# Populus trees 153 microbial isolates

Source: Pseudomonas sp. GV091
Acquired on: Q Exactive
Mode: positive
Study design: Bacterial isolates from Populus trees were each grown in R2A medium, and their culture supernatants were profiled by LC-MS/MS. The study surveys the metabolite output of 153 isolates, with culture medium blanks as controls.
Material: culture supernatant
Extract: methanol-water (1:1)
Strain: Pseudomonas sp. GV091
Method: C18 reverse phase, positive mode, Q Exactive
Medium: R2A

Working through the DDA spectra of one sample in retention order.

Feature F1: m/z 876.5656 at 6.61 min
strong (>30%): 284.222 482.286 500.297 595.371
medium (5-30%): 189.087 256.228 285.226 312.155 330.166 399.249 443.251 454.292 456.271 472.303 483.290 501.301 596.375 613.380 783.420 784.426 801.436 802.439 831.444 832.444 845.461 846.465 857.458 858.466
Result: Unknown.

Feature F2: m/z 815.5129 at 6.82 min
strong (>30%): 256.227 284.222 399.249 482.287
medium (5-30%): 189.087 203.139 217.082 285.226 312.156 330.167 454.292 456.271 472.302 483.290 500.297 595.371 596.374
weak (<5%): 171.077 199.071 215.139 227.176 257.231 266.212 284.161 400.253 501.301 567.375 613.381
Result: Unassigned.

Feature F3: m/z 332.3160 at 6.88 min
strong (>30%): 332.316 [C19H42NO3+ (precursor)]
medium (5-30%): 284.295 [C18H38NO+ loss of CH4O2]
weak (<5%): 101.060 [C5H9O2+] 109.065 [C7H9O+] 118.086 [C5H12NO2+] 122.081 [C4H12NO3+] 123.081 [C8H11O+] 149.060 169.086 285.298 291.157 308.900 314.305 [C19H40NO2+ loss of H2O]
Result: Ion formula probably C19H42NO3+. Estimated probability 0.85.

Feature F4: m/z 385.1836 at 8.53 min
strong (>30%): 123.042 [C5H8NaO2+] 137.057 [C6H10NaO2+] 255.121 [C11H20NaO5+ loss of C6H10O3] 338.342 385.184 [C17H30NaO8+ (precursor)]
medium (5-30%): 109.101 [C8H13+] 111.117 [C8H15+] 121.062 [C6H10NaO+] 121.101 [C9H13+] 123.080 [C8H11O+] 125.021 [C4H6NaO3+] 135.117 [C10H15+] 149.132 [C11H17+] 163.148 [C12H19+] 164.081 165.052 [C7H10NaO3+] 179.068 [C8H12NaO3+] 179.105 [C9H16NaO2+] 181.084 [C8H14NaO3+] 183.063 [C7H12NaO4+] 197.079 [C8H14NaO4+ loss of C9H16O4] 237.110 [C11H18NaO4+ loss of C6H12O4] 303.305 304.308 311.147 [C14H24NaO6+ loss of C3H6O2] 321.315 322.319 339.346
Result: Ion C17H30NaO8+, likely [M+Na]+ of C17H30O8; structure open. Estimated probability 0.91.

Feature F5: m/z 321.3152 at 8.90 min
strong (>30%): 321.315 [C22H41O+ (precursor)]
medium (5-30%): 109.101 [C8H13+] 111.117 [C8H15+] 121.101 [C9H13+] 123.117 [C9H15+ loss of C13H26O] 135.117 [C10H15+ loss of C12H26O] 137.133 [C10H17+ loss of C12H24O] 149.133 [C11H17+ loss of C11H24O] 163.148 [C12H19+ loss of C10H22O] 191.068 280.124 303.304 [C22H39+ loss of H2O]
weak (<5%): 121.106 125.132 [C9H17+ loss of C13H24O] 139.111 [C9H15O+ loss of C13H26] 162.165 167.965 177.164 [C13H21+ loss of C9H20O] 191.971 193.084 200.799 233.226 [C17H29+ loss of C5H12O] 234.125 263.162 281.100 281.136 304.309
Result: Composition C22H41O+; not identified further. May be an in-source fragment. Estimated probability 0.99.

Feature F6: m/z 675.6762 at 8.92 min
strong (>30%): 303.305 [C22H39+] 321.315 [C22H41O+] 338.342 [C22H44NO+]
medium (5-30%): 109.101 [C8H13+] 111.080 [C7H11O+] 111.117 [C8H15+] 114.091 [C6H12NO+] 121.101 [C9H13+] 123.117 [C9H15+] 125.132 [C9H17+] 128.107 [C7H14NO+] 135.117 [C10H15+] 137.133 [C10H17+] 149.132 [C11H17+] 163.148 [C12H19+] 322.319 339.345
weak (<5%): 100.076 125.096 139.111 142.123 156.138 [C9H18NO+] 177.164 184.170 [C11H22NO+] 205.195 240.232 282.279 304.309
Result: Composition C44H87N2O2+; not identified further. Estimated probability 0.99.
